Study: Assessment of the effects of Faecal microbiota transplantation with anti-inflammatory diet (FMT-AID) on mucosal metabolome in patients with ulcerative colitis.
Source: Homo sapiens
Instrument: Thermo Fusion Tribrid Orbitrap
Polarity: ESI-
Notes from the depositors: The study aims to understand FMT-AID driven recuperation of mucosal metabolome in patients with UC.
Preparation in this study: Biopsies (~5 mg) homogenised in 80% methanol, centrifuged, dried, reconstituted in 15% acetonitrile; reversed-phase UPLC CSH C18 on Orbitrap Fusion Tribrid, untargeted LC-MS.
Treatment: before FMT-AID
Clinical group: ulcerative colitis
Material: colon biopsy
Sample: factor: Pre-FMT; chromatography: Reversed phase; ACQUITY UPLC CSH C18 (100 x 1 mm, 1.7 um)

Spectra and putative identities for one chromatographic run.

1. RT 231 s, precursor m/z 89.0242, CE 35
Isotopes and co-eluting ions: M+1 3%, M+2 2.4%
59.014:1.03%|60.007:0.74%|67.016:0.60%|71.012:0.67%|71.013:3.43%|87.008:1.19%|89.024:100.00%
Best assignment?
Composition C3H5O3-; not identified further. (p = 0.98).
Fragment ions: 89.024 C3H5O3- precursor; 71.013 C3H3O2- (H2O lost); 59.014 C2H3O2- (CH2O lost)

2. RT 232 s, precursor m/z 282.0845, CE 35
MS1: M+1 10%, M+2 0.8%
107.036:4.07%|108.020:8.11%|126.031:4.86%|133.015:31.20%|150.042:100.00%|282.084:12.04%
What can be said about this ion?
Neutral formula C10H13N5O5 ([M-H]-); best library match Guanosine, SMILES O1C(CO)C(O)C(O)C1n1cnc2c(O)nc(=N)[nH]c21.
Fragment ions: 282.084 C10H12N5O5- precursor; 150.042 C5H4N5O- (C5H8O4 lost); 126.031 C4H4N3O2- (C6H8N2O3 lost); 108.020 C4H2N3O- (C6H10N2O4 lost); 107.036 C4H3N4- (C6H9NO5 lost)

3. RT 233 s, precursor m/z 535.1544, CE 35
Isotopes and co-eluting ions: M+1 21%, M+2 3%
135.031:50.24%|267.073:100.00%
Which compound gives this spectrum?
Composition C20H23N8O10-; not identified further. Class: Purine nucleosides. (p = 0.99).
Fragment ions: 135.031 C5H3N4O-
